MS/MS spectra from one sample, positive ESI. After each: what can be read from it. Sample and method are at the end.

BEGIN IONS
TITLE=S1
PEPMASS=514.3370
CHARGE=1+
496.3269 100 C27H46NO7+ loss of H2O
514.3375 96 precursor
236.1493 33 C10H22NO5+
100.1121 19 C6H14N+
58.0656 15 C3H8N+
144.1020 14 C7H14NO2+
497.3297 14
162.1127 9 C7H16NO3+
137.0963 8 C9H13O+
261.1844 6 C17H25O2+
END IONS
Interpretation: Tentative composition C27H48NO8+. Confidence 0.67. Retention time: 184 s.

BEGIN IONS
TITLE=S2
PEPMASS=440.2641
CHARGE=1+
313.1792 100 C20H25O3+
267.1739 33
105.0699 28 C8H9+
145.1013 28 C11H13+
175.1119 22 C12H15O+
131.0856 22 C10H11+
143.0856 21 C11H11+
157.1014 19 C12H13+
183.1170 19 C14H15+
331.1902 18 C20H27O4+
END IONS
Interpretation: Ion C23H38NO7+, likely [M+NH4]+ of C23H34O7; structure open. Confidence 0.99. Retention time: 185 s.

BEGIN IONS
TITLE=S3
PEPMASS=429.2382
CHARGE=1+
287.1387 100 C16H19N2O3+
429.2387 19 precursor
270.1121 18 C16H16NO3+
184.1122 17 C13H14N+
228.1021 11 C14H14NO2+
288.1428 11
243.1490 10 C15H19N2O+
172.1121 8 C12H14N+
171.1044 7
198.1278 4 C14H16N+
END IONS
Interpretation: Composition C24H33N2O5+; not identified further. Confidence 0.99. Retention time: 186 s.

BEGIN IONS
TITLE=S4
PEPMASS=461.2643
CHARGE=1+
287.1387 100 C16H19N2O3+
429.2386 23 C24H33N2O5+ loss of CH4O
261.1231 19 C14H17N2O3+
270.1121 18 C16H16NO3+
184.1121 17 C13H14N+
228.1020 13 C14H14NO2+
243.1491 11 C15H19N2O+
288.1430 9
172.1121 8 C12H14N+
111.0805 7 C7H11O+
END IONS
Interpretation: Ion C25H37N2O6+, likely [M+H]+ of C25H36N2O6; structure open. Confidence 0.95. Retention time: 186 s.

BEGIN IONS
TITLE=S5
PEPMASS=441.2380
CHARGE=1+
130.0500 100 C5H8NO3+
441.2386 97 precursor
312.1952 73 C20H26NO2+
281.1532 26 C19H21O2+
424.2119 25 C25H30NO5+ loss of NH3
235.1481 21 C18H19+
301.1544 14 C17H21N2O3+
86.0601 14 C4H8NO+
85.0285 9 C4H5O2+
172.1120 9 C12H14N+
END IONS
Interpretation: Composition C25H33N2O5+; not identified further. Confidence 0.99. Retention time: 187 s.

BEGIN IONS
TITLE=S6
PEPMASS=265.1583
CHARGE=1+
265.1585 100 precursor
181.1012 43 C14H13+ loss of C5H8O
247.1482 27 C19H19+ loss of H2O
237.1638 17 C18H21+ loss of CO
131.0856 14 C10H11+
195.1168 12 C15H15+ loss of C4H6O
205.1013 10 C16H13+ loss of C3H8O
223.1122 10 C16H15O+ loss of C3H6
232.1247 9 C18H16+•
123.0805 8 C8H11O+
END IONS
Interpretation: Composition C19H21O+; not identified further. Confidence 0.99. Retention time: 188 s.

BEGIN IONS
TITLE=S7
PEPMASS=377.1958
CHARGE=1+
237.1638 100 C18H21+
341.1751 76 C21H25O4+ loss of 2 H2O
299.1636 68 C19H23O3+ loss of C2H6O3
281.1533 60 C19H21O2+ loss of C2H8O4
235.1482 48 C18H19+
309.1478 45 C20H21O3+ loss of CH8O3
253.1585 44 C18H21O+
345.1699 42 C20H25O5+ loss of CH4O
301.1792 41 C19H25O3+ loss of C2H4O3
181.1013 39 C14H13+
END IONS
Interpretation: Composition C21H29O6+; not identified further. Confidence 0.99. Retention time: 188 s.

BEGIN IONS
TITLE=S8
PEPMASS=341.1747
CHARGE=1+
341.1749 100 precursor
237.1638 87 C18H21+
235.1482 54 C18H19+
263.1427 43 C19H19O+ loss of C2H6O3
195.1170 39 C15H15+
309.1480 31 C20H21O3+ loss of CH4O
281.1537 31 C19H21O2+ loss of C2H4O2
313.1791 21 C20H25O3+ loss of CO
181.1012 21 C14H13+
245.1326 20 C19H17+ loss of C2H8O4
END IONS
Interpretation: Composition C21H25O4+; not identified further. Confidence 0.99. Retention time: 189 s.

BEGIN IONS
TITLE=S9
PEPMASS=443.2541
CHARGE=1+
301.1542 100 C17H21N2O3+
172.1121 43 C12H14N+
284.1277 36 C17H18NO3+
130.0499 27 C5H8NO3+
443.2544 24 precursor
302.1587 13
238.1228 8 C16H16NO+
314.2106 8 C20H28NO2+
171.1043 5
255.1490 5 C16H19N2O+
END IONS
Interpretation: Composition C25H35N2O5+; not identified further. Confidence 1.00. Retention time: 189 s.

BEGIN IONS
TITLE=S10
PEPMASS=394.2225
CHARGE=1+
281.1532 100 C19H21O2+
223.1120 99
345.1700 82 C20H25O5+ loss of CH7NO
327.1590 70 C20H23O4+ loss of CH9NO2
299.1637 69 C19H23O3+ loss of C2H9NO3
81.0700 66 C6H9+
263.1429 64 C19H19O+
195.1169 62 C15H15+
235.1481 61 C18H19+
309.1476 55 C20H21O3+ loss of CH11NO3
END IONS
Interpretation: Composition C21H32NO6+; not identified further. Confidence 0.99. Retention time: 189 s.

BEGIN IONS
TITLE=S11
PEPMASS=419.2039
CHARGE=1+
401.1938 100 C21H30NaO6+ loss of H2O
357.2040 91 C20H30NaO4+ loss of CH2O3
369.1675 54
419.2029 16 precursor
325.1772 13 C19H26NaO3+ loss of C2H6O4
145.1012 11 C11H13+
370.2073 10
200.1070 10
246.1125 9
402.2299 8
END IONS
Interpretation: Ion C21H32NaO7+, likely [M+Na]+ of C21H32O7; structure open. Confidence 0.99. Retention time: 190 s.

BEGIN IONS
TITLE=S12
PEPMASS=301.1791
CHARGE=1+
131.0856 100 C10H11+
125.0962 62 C8H13O+
283.1693 52 C19H23O2+ loss of H2O
159.0806 49 C11H11O+
301.1805 42 precursor
237.1640 38 C18H21+ loss of CH2O2 + H2O
255.1744 27 C18H23O+ loss of CH2O2
69.0702 26 C5H9+
145.1013 24 C11H13+
181.1013 24 C14H13+
END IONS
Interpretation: Composition C19H25O3+; not identified further. Confidence 0.99. Co-elutes with S7, which gives this ion as a fragment: possibly formed in the source. Retention time: 191 s.

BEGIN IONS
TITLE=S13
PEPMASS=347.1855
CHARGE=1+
125.0962 100 C8H13O+
131.0856 61 C10H11+
283.1689 49 C19H23O2+ loss of CH2O2 + H2O
159.0806 39 C11H11O+
311.1636 31 C20H23O3+ loss of 2 H2O
301.1792 30 C19H25O3+ loss of CH2O2
265.1586 22 C19H21O+ loss of CH6O4
237.1637 21 C18H21+
347.1856 19 precursor
329.1747 19 C20H25O4+ loss of H2O
END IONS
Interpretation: Composition C20H27O5+; not identified further. Confidence 1.00. Retention time: 191 s.

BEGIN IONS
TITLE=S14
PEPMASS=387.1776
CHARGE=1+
387.1778 100 precursor
355.1517 15 C19H24NaO5+ loss of CH4O
213.0888 13 C12H14NaO2+
230.1173 5
369.1667 5 C20H26NaO5+ loss of H2O
187.0730 4 C10H12NaO2+
185.0937 4 C11H14NaO+
343.1884 4 C19H28NaO4+ loss of CO2
95.0103 3 C3H4NaO2+
138.0288 3
END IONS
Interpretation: Ion C20H28NaO6+, likely [M+Na]+ of C20H28O6; structure open. Confidence 0.99. Retention time: 191 s.

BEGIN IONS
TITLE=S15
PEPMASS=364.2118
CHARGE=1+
329.1745 100 C20H25O4+ loss of H2O + NH3
283.1689 85 C19H23O2+ loss of CH7NO3
131.0856 83 C10H11+
81.0700 81 C6H9+
125.0961 79 C8H13O+
265.1584 62 C19H21O+ loss of CH9NO4
95.0855 60 C7H11+
143.0856 60 C11H11+
311.1635 59 C20H23O3+ loss of 2 H2O + NH3
159.0805 58 C11H11O+
END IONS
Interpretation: Composition C20H30NO5+; not identified further. Confidence 0.99. Retention time: 192 s.

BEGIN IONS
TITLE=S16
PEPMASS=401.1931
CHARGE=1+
383.1832 100 C21H28NaO5+ loss of H2O
401.1921 86 precursor
384.1849 11
260.1280 9
145.1013 6 C11H13+
365.1730 5
109.1013 5 C8H13+
369.1679 4 C20H26NaO5+ loss of CH4O
183.1170 4
107.0857 4
END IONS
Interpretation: Ion C21H30NaO6+, likely [M+Na]+ of C21H30O6; structure open. Class: Prenol lipids. Confidence 0.98. Retention time: 193 s.

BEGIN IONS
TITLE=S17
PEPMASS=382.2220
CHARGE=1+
285.1846 100 C19H25O2+ loss of CH7NO4
125.0962 92 C8H13O+
347.1855 68 C20H27O5+ loss of H2O + NH3
267.1741 65 C19H23O+
329.1745 64 C20H25O4+ loss of 2 H2O + NH3
131.0855 62 C10H11+
295.1685 59
239.1794 53 C18H23+
145.1012 52 C11H13+
313.1790 50
END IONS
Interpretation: Ion C20H32NO6+, likely [M+NH4]+ of C20H28O6; structure open. Confidence 0.99. Retention time: 193 s.

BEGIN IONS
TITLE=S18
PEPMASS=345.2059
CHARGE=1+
99.0805 100 C6H11O+
69.0702 74 C5H9+
239.1794 68 C18H23+
183.1169 66 C14H15+
267.1741 62 C19H23O+ loss of C2H6O3
285.1845 51 C19H25O2+ loss of C2H4O2
143.0856 49 C11H11+
145.1012 46 C11H13+
295.1686 42 C20H23O2+ loss of CH6O2
105.0699 41 C8H9+
END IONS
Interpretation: Composition C21H29O4+; not identified further. Confidence 1.00. Retention time: 193 s.

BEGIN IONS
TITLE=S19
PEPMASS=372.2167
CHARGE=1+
230.1177 100 C14H16NO2+
372.2201 39 precursor
231.1225 12
188.0707 11 C11H10NO2+
189.0783 9
184.1122 9 C13H14N+
171.1169 7 C13H15+
353.1725 6
133.1012 6 C10H13+
161.0961 6 C11H13O+
END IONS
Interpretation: Composition C22H30NO4+; not identified further. Confidence 1.00. Retention time: 193 s.

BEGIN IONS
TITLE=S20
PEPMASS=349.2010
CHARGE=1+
313.1791 100 C20H25O3+ loss of 2 H2O
145.0648 71 C10H9O+
267.1741 40 C19H23O+ loss of CH6O4
189.0910 32 C12H13O2+
171.0805 32 C12H11O+
295.1687 30 C20H23O2+ loss of 3 H2O
239.1794 27 C18H23+
143.0856 20 C11H11+
95.0855 17 C7H11+
249.1638 17 C19H21+
END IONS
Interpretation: Ion C20H29O5+, likely [M+H]+ of C20H28O5; structure open. Confidence 0.93. Retention time: 195 s.

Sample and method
Source given for the study: environmental samples
MS platform: Q Exactive
Preparation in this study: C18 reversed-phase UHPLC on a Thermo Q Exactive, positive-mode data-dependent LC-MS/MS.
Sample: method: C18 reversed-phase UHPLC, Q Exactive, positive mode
Dataset: EMP 500 Metabolomics
